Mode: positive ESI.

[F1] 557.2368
[95.0489, 4],[99.0439, 3],[145.1010, 2],[151.0750, 6] [C9H11O2+],[201.0903, 2],
[217.0853, 3],[243.1376, 5] [C16H19O2+],[261.0753, 6] [C14H13O5+],[261.1479, 28] [C16H21O3+],[262.1517, 3],
[279.1584, 100] [C16H23O4+],[280.1619, 9],[539.1578, 2]
Call: Composition C30H37O10+; not identified further. Estimated probability 0.95. It comes off at 3.5 min.

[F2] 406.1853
[56.0497, 15] [C3H6N+],[74.0599, 6] [C3H8NO+],[84.0442, 5] [C4H6NO+],[102.0548, 43] [C4H8NO2+],[105.0697, 4] [C8H9+],
[107.0854, 3] [C8H11+],[130.0497, 50] [C5H8NO3+],[133.1009, 7] [C10H13+],[147.1165, 7] [C11H15+],[172.0601, 6] [C7H10NO4+],
[189.1270, 8] [C13H17O+],[199.1113, 4] [C14H15O+],[200.0550, 11] [C8H10NO5+],[216.0499, 5] [C8H10NO6+],[217.1219, 13] [C14H17O2+],
[223.0233, 7] [C10H7O6+],[229.0855, 6] [C14H13O3+],[233.1168, 19] [C14H17O3+],[245.0801, 3] [C14H13O4+],[247.1663, 3],
[302.1016, 7] [C16H16NO5+],[344.1484, 5] [C19H22NO5+ (C2H6O2 lost)],[346.1278, 12] [C18H20NO6+ (C3H8O lost)],[387.2135, 11],[388.1746, 37] [C21H26NO6+ (H2O lost)],
[388.2162, 3],[389.1732, 4],[406.1853, 100] [C21H28NO7+ (precursor)]
Call: Likely formula C21H27NO7 ([M+H]+, ion C21H28NO7+). Estimated probability 0.96. It comes off at 3.5 min.

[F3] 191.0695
[67.0542, 4] [C5H7+],[81.0334, 4] [C5H5O+],[83.0854, 2],[91.0540, 7] [C7H7+],[103.0540, 21] [C8H7+ (C3H4O3 lost)],
[105.0697, 6] [C8H9+ (C3H2O3 lost)],[121.0646, 4] [C8H9O+ (C3H2O2 lost)],[123.0438, 4] [C7H7O2+ (C4H4O lost)],[125.0595, 2] [C7H9O2+ (C4H2O lost)],[131.0489, 11] [C9H7O+ (C2H4O2 lost)],
[131.0853, 3],[132.0572, 3] [C9H8O+•],[133.0649, 2] [C9H9O+ (C2H2O2 lost)],[134.0001, 4],[135.0801, 18] [C9H11O+ (C2O2 lost)],
[135.9971, 2],[137.0595, 3] [C8H9O2+ (C3H2O lost)],[145.1009, 2],[149.0594, 16] [C9H9O2+ (C2H2O lost)],[159.0437, 7] [C10H7O2+ (CH4O lost)],
[162.0676, 6] [C10H10O2+•],[163.0750, 18] [C10H11O2+ (CO lost)],[163.1112, 3],[164.0647, 3],[173.0957, 5],
[174.0546, 9],[177.0542, 5] [C10H9O3+ (CH2 lost)],[191.0698, 100] [C11H11O3+ (precursor)]
Call: Composition C11H11O3+; not identified further. Estimated probability 1.00. It comes off at 3.5 min.

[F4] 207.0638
[53.0388, 2],[68.9970, 2],[81.0333, 18] [C5H5O+],[91.0540, 6] [C7H7+],[103.0540, 4] [C8H7+],
[109.0646, 2],[119.0489, 5] [C8H7O+ (C3H4O3 lost)],[120.0570, 2],[123.0801, 3] [C8H11O+ (C3O3 lost)],[133.0645, 5] [C9H9O+ (C2H2O3 lost)],
[135.0438, 4] [C8H7O2+ (C3H4O2 lost)],[137.0594, 20] [C8H9O2+ (C3H2O2 lost)],[147.0437, 5] [C9H7O2+ (C2H4O2 lost)],[151.0750, 11] [C9H11O2+ (C2O2 lost)],[153.0179, 6] [C7H5O4+ (C4H6 lost)],
[153.0542, 4] [C8H9O3+ (C3H2O lost)],[160.0752, 4],[161.0594, 5] [C10H9O2+ (CH2O2 lost)],[161.0957, 2],[164.0828, 2],
[165.0544, 3] [C9H9O3+ (C2H2O lost)],[171.0284, 11],[175.0387, 3] [C10H7O3+ (CH4O lost)],[179.0700, 64] [C10H11O3+ (CO lost)],[179.1060, 36],
[180.0734, 4],[189.0541, 3] [C11H9O3+ (H2O lost)],[207.0648, 100] [C11H11O4+ (precursor)]
Call: Composition C11H11O4+; not identified further. Estimated probability 0.92. It comes off at 3.6 min.

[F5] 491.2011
[105.0698, 10] [C8H9+],[124.0392, 9] [C6H6NO2+],[133.1010, 9] [C10H13+],[147.1165, 15] [C11H15+],[150.0183, 26] [C7H4NO3+],
[152.0339, 9] [C7H6NO3+],[167.0448, 12] [C7H7N2O3+],[168.0288, 37] [C7H6NO4+],[178.0131, 11],[195.0397, 29] [C8H7N2O4+],
[251.0658, 10] [C11H11N2O5+],[253.0815, 9] [C11H13N2O5+],[270.1484, 18] [C17H20NO2+],[279.0607, 31] [C12H11N2O6+],[297.0712, 21] [C12H13N2O7+],
[298.1431, 55] [C18H20NO3+],[316.1535, 23] [C18H22NO4+],[326.1378, 19] [C19H20NO4+],[344.1484, 11] [C19H22NO5+],[399.1903, 22] [C22H27N2O5+ (C2H4O4 lost)],
[427.1856, 14] [C23H27N2O6+ (CH2O2 + H2O lost)],[445.1960, 100] [C23H29N2O7+ (CH2O2 lost)],[446.1992, 14],[455.1803, 9] [C24H27N2O7+ (2 H2O lost)],[463.2066, 29] [C23H31N2O8+ (CO lost)],
[473.1906, 56] [C24H29N2O8+ (H2O lost)],[474.1944, 8],[491.2010, 47] [C24H31N2O9+ (precursor)]
Call: Likely formula C24H30N2O9 ([M+H]+, ion C24H31N2O9+). Estimated probability 0.83. It comes off at 3.5 min.

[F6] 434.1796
[84.0443, 14] [C4H6NO+],[102.0548, 9] [C4H8NO2+],[105.0697, 6] [C8H9+],[133.1010, 9] [C10H13+],[136.0392, 9] [C7H6NO2+],
[138.0183, 4] [C6H4NO3+],[147.1165, 9] [C11H15+],[154.0496, 13] [C7H8NO3+],[171.1163, 4] [C13H15+],[175.0751, 10] [C11H11O2+],
[182.0444, 26] [C8H8NO4+],[189.1271, 12] [C13H17O+],[199.1113, 8] [C14H15O+],[200.0550, 8] [C8H10NO5+],[210.0394, 10] [C9H8NO5+],
[217.1218, 17] [C14H17O2+],[223.1438, 4],[228.0498, 25] [C9H10NO6+],[233.1168, 29] [C14H17O3+],[244.0446, 6] [C9H10NO7+],
[245.0802, 6] [C14H13O4+],[268.0449, 6] [C11H10NO7+],[287.1271, 8] [C17H19O4+],[310.1044, 5] [C15H18O7+•],[374.1223, 21] [C19H20NO7+ (C3H8O lost)],
[416.1694, 45] [C22H26NO7+ (H2O lost)],[417.1728, 7],[434.1799, 100] [C22H28NO8+ (precursor)]
Call: Composition C22H28NO8+; not identified further. Estimated probability 0.98. It comes off at 3.5 min.

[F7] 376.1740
[82.0285, 4] [C4H4NO+],[105.0697, 4] [C8H9+],[107.0854, 3] [C8H11+],[124.0391, 6] [C6H6NO2+],[133.1009, 11] [C10H13+],
[142.0496, 15] [C6H8NO3+],[147.1166, 5] [C11H15+],[152.0339, 7] [C7H6NO3+],[170.0444, 45] [C7H8NO4+],[186.0394, 12] [C7H8NO5+],
[189.1271, 7] [C13H17O+],[199.1113, 5] [C14H15O+],[210.0393, 11] [C9H8NO5+],[212.0549, 4] [C9H10NO5+],[217.1219, 13] [C14H17O2+],
[226.0702, 4] [C10H12NO5+],[233.1167, 25] [C14H17O3+],[251.0788, 4],[256.0963, 15] [C15H14NO3+],[264.0862, 4] [C13H14NO5+],
[314.1740, 3] [C19H24NO3+ (CH2O3 lost)],[316.1172, 33] [C17H18NO5+ (C3H8O lost)],[317.1207, 4],[330.1693, 4] [C19H24NO4+ (CH2O2 lost)],[340.1538, 4] [C20H22NO4+ (2 H2O lost)],
[358.1639, 54] [C20H24NO5+ (H2O lost)],[359.1676, 7],[376.1741, 100] [C20H26NO6+ (precursor)]
Call: Likely formula C20H25NO6 ([M+H]+, ion C20H26NO6+). Estimated probability 0.91. It comes off at 3.6 min.

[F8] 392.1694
[60.0445, 10] [C2H6NO+],[70.0287, 5] [C3H4NO+],[88.0391, 37] [C3H6NO2+],[105.0697, 5] [C8H9+],[111.0438, 6] [C6H7O2+],
[116.0340, 60] [C4H6NO3+],[133.1009, 9] [C10H13+],[147.1165, 8] [C11H15+],[149.0231, 25] [C8H5O3+],[158.0444, 10] [C6H8NO4+],
[186.0394, 27] [C7H8NO5+],[189.1270, 16] [C13H17O+],[199.1114, 7] [C14H15O+],[202.0342, 12] [C7H8NO6+],[217.1219, 19] [C14H17O2+],
[226.0340, 4] [C9H8NO6+],[228.0496, 5] [C9H10NO6+],[229.0855, 4] [C14H13O3+],[233.1167, 34] [C14H17O3+],[234.1200, 4],
[245.0803, 12] [C14H13O4+],[332.1121, 32] [C17H18NO6+ (C3H8O lost)],[333.1162, 4],[333.1667, 12],[346.1649, 3] [C19H24NO5+ (CH2O2 lost)],
[374.1589, 55] [C20H24NO6+ (H2O lost)],[375.1612, 8],[392.1717, 100] [C20H26NO7+ (precursor)]
Call: Likely formula C20H25NO7 ([M+H]+, ion C20H26NO7+). Estimated probability 0.94. It comes off at 3.3 min.

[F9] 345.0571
[86.0962, 1],[102.0912, 2],[116.0704, 1],[191.0697, 6] [C11H11O3+],[213.0535, 2] [C13H9O3+],
[215.0701, 1] [C13H11O3+],[217.0852, 8] [C13H13O3+],[219.0648, 12] [C12H11O4+],[243.0649, 4] [C14H11O4+],[245.0442, 2] [C13H9O5+],
[257.0776, 1],[261.0753, 23] [C14H13O5+ (CHNaO3 lost)],[263.0544, 5] [C13H11O6+ (C2H3NaO2 lost)],[269.0437, 2] [C15H9O5+ (H5NaO3 lost)],[283.0562, 2] [C14H12NaO5+ (CH2O3 lost)],
[287.0543, 4] [C15H11O6+ (H3NaO2 lost)],[301.0688, 2] [C14H14NaO6+ (CO2 lost)],[305.0647, 4] [C15H13O7+ (HNaO lost)],[326.9826, 1],[327.0467, 20] [C15H12NaO7+ (H2O lost)],
[328.0562, 2],[345.0572, 100] [C15H14NaO8+ (precursor)]
Call: Likely formula C15H14O8 ([M+Na]+, ion C15H14NaO8+). Estimated probability 0.74. It comes off at 3.6 min.
Structure candidates for C15H14O8 [M+Na]+, most likely first: 27% COc1cc(O)c(C(=O)O)c(C2=CC(=O)OC2(C)CC(=O)O)c1 | 12% Altenuic acid IV, COc1cc(O)c(C(=O)O)c(C(=CC(=O)O)C(C)=CC(=O)O)c1 | 3% COc1cc(O)c2c(c1)C(=CC(=O)O)C(C)(CC(=O)O)OC2=O | 58% not listed

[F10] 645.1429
[191.0699, 6] [C11H11O3+],[213.0537, 5] [C13H9O3+],[217.0853, 4],[219.0647, 40] [C12H11O4+],[220.0678, 3],
[233.0803, 3],[243.0645, 16] [C14H11O4+],[245.0437, 8] [C13H9O5+],[259.0597, 3],[261.0752, 100] [C14H13O5+],
[262.0786, 7],[263.0544, 32] [C13H11O6+],[264.0582, 2],[269.0439, 16] [C15H9O5+],[287.0544, 6] [C15H11O6+],
[303.0490, 2],[304.0533, 2],[305.0647, 66] [C15H13O7+],[306.0681, 6],[323.0769, 12]
Call: Composition C30H29O16+; not identified further. Estimated probability 0.94. It comes off at 3.6 min.

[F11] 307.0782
[95.0490, 5] [C6H7O+],[96.0522, 4],[165.0543, 100] [C9H9O3+],[166.0577, 6],[193.0753, 3],
[194.0780, 3],[225.0753, 66] [C11H13O5+ (C2H3NaO2 lost)],[226.0787, 4],[247.0572, 75] [C11H12NaO5+ (C2H4O2 lost)],[248.0604, 5],
[288.1669, 2],[307.0781, 23] [C13H16NaO7+ (precursor)]
Call: Likely formula C13H16O7 ([M+Na]+, ion C13H16NaO7+). Estimated probability 0.99. It comes off at 3.4 min.

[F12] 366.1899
[81.0697, 2],[105.0697, 3],[112.0390, 5] [C5H6NO2+],[133.1009, 3],[139.0724, 3],
[140.0339, 5] [C6H6NO3+],[147.1165, 9] [C11H15+],[151.0723, 3],[154.0495, 14] [C7H8NO3+],[164.0339, 3],
[165.1271, 5] [C11H17O+],[182.0444, 52] [C8H8NO4+],[183.0479, 3],[196.0964, 4] [C10H14NO3+],[210.1120, 7] [C11H16NO3+],
[224.0912, 4],[260.1638, 3],[302.1741, 2],[312.1589, 5] [C19H22NO3+ (3 H2O lost)],[320.1851, 6] [C18H26NO4+ (CH2O2 lost)],
[325.1401, 3],[330.1691, 27] [C19H24NO4+ (2 H2O lost)],[331.1726, 3],[348.1795, 100] [C19H26NO5+ (H2O lost)],[349.1830, 12],
[366.1901, 74] [C19H28NO6+ (precursor)]
Call: Likely formula C19H27NO6 ([M+H]+, ion C19H28NO6+). Estimated probability 0.97. It comes off at 3.4 min.

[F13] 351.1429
[67.0542, 2] [C5H7+],[81.0697, 3] [C6H9+],[95.0490, 13] [C6H7O+],[166.0974, 4],[169.0126, 2] [C7H5O5+],
[171.0286, 2] [C7H7O5+],[179.0335, 4] [C9H7O4+],[181.0643, 2] [C13H9O+],[189.0543, 4] [C11H9O3+],[196.0535, 6],
[197.0439, 9] [C9H9O5+],[205.0491, 10] [C11H9O4+],[209.0596, 4],[213.0907, 2] [C14H13O2+],[223.0596, 8] [C11H11O5+],
[239.0895, 3],[241.0854, 19] [C15H13O3+],[268.0255, 2],[271.1320, 2] [C17H19O3+ (CH4O4 lost)],[273.1118, 5] [C16H17O4+ (C2H6O3 lost)],
[297.1115, 3] [C18H17O4+ (3 H2O lost)],[299.0907, 11] [C17H15O5+ (CH8O2 lost)],[315.1219, 8] [C18H19O5+ (2 H2O lost)],[317.1012, 16] [C17H17O6+ (CH6O lost)],[333.1319, 19] [C18H21O6+ (H2O lost)],
[334.1338, 2],[335.1116, 3] [C17H19O7+ (CH4 lost)],[351.1427, 100] [C18H23O7+ (precursor)]
Call: Likely formula C18H22O7 ([M+H]+, ion C18H23O7+). Estimated probability 0.88. It comes off at 3.2 min.

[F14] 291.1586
[73.0647, 3],[81.0698, 4] [C6H9+],[83.0490, 2],[95.0854, 4] [C7H11+],[97.0283, 2],
[111.0439, 13] [C6H7O2+],[123.0802, 4],[123.1166, 3],[129.0544, 100] [C6H9O3+],[130.0577, 3],
[144.0442, 4],[145.1009, 3],[153.0907, 19] [C9H13O2+],[163.1114, 7] [C11H15O+],[189.0903, 2],
[202.1073, 2],[245.0798, 2],[273.1484, 5] [C17H21O3+ (H2O lost)],[291.1587, 31] [C17H23O4+ (precursor)]
Call: Composition C17H23O4+; not identified further. Estimated probability 1.00. It comes off at 3.3 min.

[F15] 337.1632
[125.0231, 4] [C6H5O3+],[133.1008, 6] [C10H13+],[139.0387, 6] [C7H7O3+],[139.0724, 4],[147.1165, 5] [C11H15+],
[153.0179, 23] [C7H5O4+],[154.0494, 5],[154.0859, 8],[155.0336, 9] [C7H7O4+],[171.0286, 4] [C7H7O5+],
[181.0491, 4] [C9H9O4+],[195.0648, 7] [C10H11O4+],[210.1122, 3],[223.1112, 3] [C16H15O+],[231.0647, 11],
[233.0800, 3] [C13H13O4+],[255.1373, 5] [C17H19O2+ (CH6O4 lost)],[257.0441, 4],[259.0963, 4] [C15H15O4+ (C3H10O2 lost)],[273.1475, 5] [C17H21O3+ (CH2O2 + H2O lost)],
[277.0704, 3],[283.1321, 14] [C18H19O3+ (3 H2O lost)],[301.1427, 70] [C18H21O4+ (2 H2O lost)],[302.1455, 7],[303.0491, 31],
[319.1532, 43] [C18H23O5+ (H2O lost)],[320.1554, 5],[337.1633, 100] [C18H25O6+ (precursor)]
Call: Likely formula C18H24O6 ([M+H]+, ion C18H25O6+). Estimated probability 0.97. It comes off at 3.5 min.

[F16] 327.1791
[67.0542, 5] [C5H7+],[81.0698, 20] [C6H9+],[91.0540, 7] [C7H7+],[93.0697, 3],[95.0854, 8] [C7H11+],
[99.0438, 3],[105.0697, 17] [C8H9+],[107.0853, 6] [C8H11+],[115.0388, 9] [C5H7O3+],[119.0853, 4],
[121.1010, 9] [C9H13+],[123.1167, 5] [C9H15+],[125.0231, 17] [C6H5O3+],[137.1323, 7] [C10H17+],[143.0337, 55] [C6H7O4+],
[147.1165, 85] [C11H15+],[148.1199, 6],[149.1322, 15] [C11H17+],[165.1271, 100] [C11H17O+],[166.1304, 6],
[167.0700, 3],[175.1113, 4] [C12H15O+],[183.1376, 17] [C11H19O2+],[193.1220, 20] [C12H17O2+],[211.1323, 15] [C12H19O3+],
[259.1327, 4],[291.1584, 10] [C17H23O4+ (2 H2O lost)],[309.1679, 14] [C17H25O5+ (H2O lost)]
Call: Composition C17H27O6+; not identified further. Estimated probability 1.00. It comes off at 3.5 min.

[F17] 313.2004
[73.0646, 2],[85.0646, 4] [C5H9O+],[103.0751, 3],[105.0697, 2],[111.0438, 11] [C6H7O2+],
[129.0543, 100] [C6H9O3+],[130.0576, 4],[147.1164, 16] [C11H15+],[149.1321, 2],[165.1270, 12] [C11H17O+],
[193.1219, 5] [C12H17O2+],[211.1324, 2],[277.1789, 2],[295.1895, 5] [C17H27O4+ (H2O lost)],[313.2001, 10] [C17H29O5+ (precursor)]
Call: Best ion formula, uncertain: C17H29O5+. Estimated probability 0.90. It comes off at 3.5 min.

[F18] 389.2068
[70.0650, 8] [C4H8N+],[72.0443, 9] [C3H6NO+],[86.0598, 62] [C4H8NO+],[95.0489, 12] [C6H7O+],[113.0707, 12] [C5H9N2O+],
[123.1168, 8] [C9H15+],[133.1008, 9] [C10H13+],[138.0547, 48] [C7H8NO2+],[147.1165, 9] [C11H15+],[155.0811, 79] [C7H11N2O2+],
[164.0700, 7] [C9H10NO2+],[166.0494, 11] [C8H8NO3+],[176.0312, 10],[183.0760, 16] [C8H11N2O3+],[217.1218, 10] [C14H17O2+],
[218.0782, 25],[232.0941, 13],[233.1167, 15] [C14H17O3+],[288.1231, 9] [C16H18NO4+],[303.1584, 17] [C18H23O4+ (C3H6N2O lost)],
[305.1374, 10] [C17H21O5+ (C4H8N2 lost)],[330.1695, 17] [C19H24NO4+ (C2H5NO lost)],[348.1795, 58] [C19H26NO5+ (C2H3N lost)],[349.1823, 9],[371.1565, 62],
[371.1962, 17] [C21H27N2O4+ (H2O lost)],[372.1539, 7],[389.2079, 100] [C21H29N2O5+ (precursor)]
Call: Composition C21H29N2O5+; not identified further. Estimated probability 0.99. It comes off at 3.5 min.

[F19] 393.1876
[111.0439, 44] [C6H7O2+],[113.0595, 3],[116.0340, 2],[149.0231, 2],[163.1114, 4] [C11H15O+],
[243.1378, 2],[293.1741, 8] [C17H25O4+],[299.0339, 2],[311.1846, 30] [C17H27O5+ (C2H3NaO2 lost)],[312.1880, 3],
[333.1664, 100] [C17H26NaO5+ (C2H4O2 lost)],[334.1699, 11],[393.1877, 71] [C19H30NaO7+ (precursor)]
Call: Likely formula C19H30O7 ([M+Na]+, ion C19H30NaO7+). Estimated probability 0.98. It comes off at 3.3 min.

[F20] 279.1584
[68.9971, 25] [C3HO2+],[71.0127, 14] [C3H3O2+],[73.0283, 5] [C3H5O2+],[81.0697, 6] [C6H9+],[86.0599, 6],
[91.0540, 3],[93.0697, 4] [C7H9+],[99.0439, 3],[105.0697, 10] [C8H9+],[107.0854, 3],
[113.0231, 100] [C5H5O3+],[115.0388, 11] [C5H7O3+],[131.0853, 3],[145.1010, 9] [C11H13+],[147.1165, 42] [C11H15+],
[149.1322, 41] [C11H17+],[161.1321, 4] [C12H17+],[171.1165, 8] [C13H15+],[173.1324, 4] [C13H17+],[175.1114, 12] [C12H15O+],
[189.1271, 10] [C13H17O+ (C3H6O3 lost)],[199.1113, 6] [C14H15O+ (C2H8O3 lost)],[217.1219, 45] [C14H17O2+ (C2H6O2 lost)],[218.1252, 4],[235.1322, 4] [C14H19O3+ (C2H4O lost)],
[243.1376, 7] [C16H19O2+ (2 H2O lost)],[261.1479, 12] [C16H21O3+ (H2O lost)],[279.1584, 32] [C16H23O4+ (precursor)]
Call: Composition C16H23O4+; not identified further. Estimated probability 1.00. It comes off at 3.3 min.

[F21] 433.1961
[84.0443, 24] [C4H6NO+],[101.0708, 10] [C4H9N2O+],[105.0698, 4] [C8H9+],[130.0497, 10] [C5H8NO3+],[133.1010, 6] [C10H13+],
[136.0392, 7] [C7H6NO2+],[147.1166, 8] [C11H15+],[153.0654, 8] [C7H9N2O2+],[154.0495, 9] [C7H8NO3+],[157.0605, 17] [C6H9N2O3+],
[171.0761, 15] [C7H11N2O3+],[181.0606, 4] [C8H9N2O3+],[182.0444, 39] [C8H8NO4+],[199.0710, 32] [C8H11N2O4+],[199.1107, 5] [C14H15O+],
[217.1218, 9] [C14H17O2+],[233.1168, 9] [C14H17O3+],[277.1423, 4] [C16H21O4+],[286.1435, 4] [C17H20NO3+],[287.1264, 5] [C17H19O4+],
[304.1536, 7] [C17H22NO4+],[305.1374, 47] [C17H21O5+],[306.1410, 6],[370.1631, 5] [C21H24NO5+ (CH5NO2 lost)],[378.0497, 11],
[415.1840, 6] [C22H27N2O6+ (H2O lost)],[416.1691, 14] [C22H26NO7+ (NH3 lost)],[433.1955, 100] [C22H29N2O7+ (precursor)]
Call: Likely formula C22H28N2O7 ([M+H]+, ion C22H29N2O7+). Estimated probability 0.77. It comes off at 3.6 min.

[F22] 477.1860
[105.0698, 9] [C8H9+],[133.1009, 9] [C10H13+],[138.0184, 8] [C6H4NO3+],[147.1165, 16] [C11H15+],[167.0448, 16] [C7H7N2O3+],
[168.0288, 14] [C7H6NO4+],[175.1113, 8] [C12H15O+],[193.0604, 16] [C9H9N2O3+],[198.1121, 46] [C10H16NO3+],[199.1155, 8],
[217.0854, 12] [C13H13O3+],[219.0396, 16] [C10H7N2O4+],[237.0501, 19] [C10H9N2O5+],[239.0657, 8] [C10H11N2O5+],[261.0751, 19] [C14H13O5+],
[265.0450, 35] [C11H9N2O6+],[270.1484, 12] [C17H20NO2+],[283.0555, 27] [C11H11N2O7+],[293.0397, 12] [C12H9N2O7+],[298.1430, 39] [C18H20NO3+],
[316.1535, 17] [C18H22NO4+],[326.1376, 15] [C19H20NO4+],[431.1802, 100] [C22H27N2O7+ (CH2O2 lost)],[432.1830, 14],[449.1905, 20] [C22H29N2O8+ (CO lost)],
[459.1752, 59] [C23H27N2O8+ (H2O lost)],[460.1785, 9],[477.1855, 40] [C23H29N2O9+ (precursor)]
Call: Likely formula C23H28N2O9 ([M+H]+, ion C23H29N2O9+). Estimated probability 0.93. It comes off at 3.5 min.

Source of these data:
Sample origin: Alternaria
Acquired on: Q Exactive
Material: fungal culture extract
Time: 3 weeks
Method: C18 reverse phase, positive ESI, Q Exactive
Extract: ethyl acetate
Dataset: Chemical and Genetic Fungal Diversity
MassIVE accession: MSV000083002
